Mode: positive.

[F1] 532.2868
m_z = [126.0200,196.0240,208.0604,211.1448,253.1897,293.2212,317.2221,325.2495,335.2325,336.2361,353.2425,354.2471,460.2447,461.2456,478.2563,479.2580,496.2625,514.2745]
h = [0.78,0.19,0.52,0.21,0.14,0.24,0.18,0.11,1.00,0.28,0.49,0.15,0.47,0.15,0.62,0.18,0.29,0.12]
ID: No confident match or formula. Retention 221 s.

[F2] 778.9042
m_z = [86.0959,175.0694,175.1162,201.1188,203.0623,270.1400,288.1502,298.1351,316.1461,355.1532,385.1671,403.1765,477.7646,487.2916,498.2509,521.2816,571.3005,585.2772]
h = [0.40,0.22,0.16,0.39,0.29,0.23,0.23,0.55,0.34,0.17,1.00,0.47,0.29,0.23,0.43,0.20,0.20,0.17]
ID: No annotation. Retention 223 s.

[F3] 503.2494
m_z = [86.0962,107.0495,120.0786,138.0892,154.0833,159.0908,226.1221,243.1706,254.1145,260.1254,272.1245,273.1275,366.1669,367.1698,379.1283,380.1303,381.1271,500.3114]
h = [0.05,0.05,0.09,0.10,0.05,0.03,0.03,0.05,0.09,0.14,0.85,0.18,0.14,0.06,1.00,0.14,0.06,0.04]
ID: Unknown. Retention 240 s.

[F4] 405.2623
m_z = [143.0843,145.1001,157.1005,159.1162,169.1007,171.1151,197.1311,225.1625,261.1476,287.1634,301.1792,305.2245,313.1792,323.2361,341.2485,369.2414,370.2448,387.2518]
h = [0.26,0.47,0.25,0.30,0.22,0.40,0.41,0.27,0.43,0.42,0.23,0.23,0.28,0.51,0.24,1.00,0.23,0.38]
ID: Ion formula C24H37O5+; adduct and structure open. Retention 255 s.
Assigned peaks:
- 387.2518 C24H35O4+
- 369.2414 C24H33O3+
- 341.2485 C23H33O2+
- 323.2361 C23H31O+
- 301.1792 C19H25O3+
- 287.1634 C18H23O3+
- 261.1476 C16H21O3+
- 225.1625 C17H21+
- 169.1007 C13H13+
- 159.1162 C12H15+
- 157.1005 C12H13+
- 145.1001 C11H13+
Ranked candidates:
- CC(CCC(=O)O)C1CCC2C3C(=CC(=O)C12C)C1(C)CCC(O)CC1CC3O as [M+H]+ 0.10
- CC(CC(O)C(=O)O)C1CCC2C3C(=O)CC4CC(O)CCC4(C)C3CC(O)C12C as [M+H-H2O]+ (in silico) 0.10
- other 0.80

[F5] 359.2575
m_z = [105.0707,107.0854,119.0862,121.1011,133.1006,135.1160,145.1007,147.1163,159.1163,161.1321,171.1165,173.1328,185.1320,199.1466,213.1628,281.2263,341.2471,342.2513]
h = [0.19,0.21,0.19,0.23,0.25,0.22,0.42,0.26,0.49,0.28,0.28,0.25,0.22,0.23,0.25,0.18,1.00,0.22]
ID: Ion formula C23H35O3+; adduct and structure open. Likely class: Steroids and steroid derivatives. Retention 258 s.
Assigned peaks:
- 341.2471 C23H33O2+
- 281.2263 C21H29+
- 213.1628 C16H21+
- 185.1320 C14H17+
- 173.1328 C13H17+
- 171.1165 C13H15+
- 161.1321 C12H17+
- 159.1163 C12H15+
- 147.1163 C11H15+
- 145.1007 C11H13+
- 135.1160 C10H15+
- 133.1006 C10H13+
- 121.1011 C9H13+
- 119.0862 C9H11+
- 107.0854 C8H11+
- 105.0707 C8H9+

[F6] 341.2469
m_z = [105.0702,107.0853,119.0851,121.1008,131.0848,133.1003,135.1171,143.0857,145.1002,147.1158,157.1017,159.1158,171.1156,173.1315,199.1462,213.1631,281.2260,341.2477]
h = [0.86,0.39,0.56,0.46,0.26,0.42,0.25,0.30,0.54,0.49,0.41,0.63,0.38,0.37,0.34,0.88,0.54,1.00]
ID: Ion formula C23H33O2+; adduct and structure open. Possibly an in-source product of F5. Retention 260 s.
Assigned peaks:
- 341.2477 C23H33O2+ precursor
- 281.2260 C21H29+
- 213.1631 C16H21+
- 173.1315 C13H17+
- 159.1158 C12H15+
- 157.1017 C12H13+
- 147.1158 C11H15+
- 145.1002 C11H13+
- 143.0857 C11H11+
- 135.1171 C10H15+
- 133.1003 C10H13+
- 131.0848 C10H11+
- 121.1008 C9H13+
- 119.0851 C9H11+
- 107.0853 C8H11+
- 105.0702 C8H9+

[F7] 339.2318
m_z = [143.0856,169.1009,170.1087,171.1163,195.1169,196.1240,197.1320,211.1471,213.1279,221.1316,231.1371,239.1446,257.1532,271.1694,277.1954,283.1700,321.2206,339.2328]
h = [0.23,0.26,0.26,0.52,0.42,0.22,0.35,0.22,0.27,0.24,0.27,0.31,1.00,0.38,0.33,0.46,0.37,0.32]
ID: Ion formula C23H31O2+; adduct and structure open. Retention 271 s.
Assigned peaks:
- 339.2328 C23H31O2+ precursor
- 321.2206 C23H29O+
- 283.1700 C19H23O2+
- 277.1954 C21H25+
- 271.1694 C18H23O2+
- 257.1532 C17H21O2+
- 231.1371 C15H19O2+
- 221.1316 C17H17+
- 213.1279 C15H17O+
- 211.1471 C16H19+
- 197.1320 C15H17+
- 196.1240 C15H16+•
- 195.1169 C15H15+
- 171.1163 C13H15+
- 170.1087 C13H14+•
- 169.1009 C13H13+
- 143.0856 C11H11+

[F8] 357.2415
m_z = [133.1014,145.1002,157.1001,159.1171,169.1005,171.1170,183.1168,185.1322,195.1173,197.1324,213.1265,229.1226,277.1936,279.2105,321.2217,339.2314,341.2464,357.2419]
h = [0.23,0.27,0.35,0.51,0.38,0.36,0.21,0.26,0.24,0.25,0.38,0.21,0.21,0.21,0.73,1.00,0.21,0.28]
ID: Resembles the [M+H-2H2O]+ spectrum of 3-alpha-7-beta-12-keto (CC(CCC(=O)O)C1CCC2C3C(O)CC4CC(O)CCC4(C)C3CC(=O)C12C, m/z 371.2581); the precursor differs by -CH2. 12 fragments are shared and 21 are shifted. Ion formula C23H33O3+. The link is tentative. Retention 272 s.
Assigned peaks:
- 357.2419 C23H33O3+ precursor
- 339.2314 C23H31O2+
- 321.2217 C23H29O+
- 229.1226 C15H17O2+
- 213.1265 C15H17O+
- 197.1324 C15H17+
- 195.1173 C15H15+
- 185.1322 C14H17+
- 183.1168 C14H15+
- 171.1170 C13H15+
- 169.1005 C13H13+
- 159.1171 C12H15+
- 157.1001 C12H13+
- 145.1002 C11H13+
- 133.1014 C10H13+

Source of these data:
Species: Mus musculus
Mass spectrometer: impact
Preparation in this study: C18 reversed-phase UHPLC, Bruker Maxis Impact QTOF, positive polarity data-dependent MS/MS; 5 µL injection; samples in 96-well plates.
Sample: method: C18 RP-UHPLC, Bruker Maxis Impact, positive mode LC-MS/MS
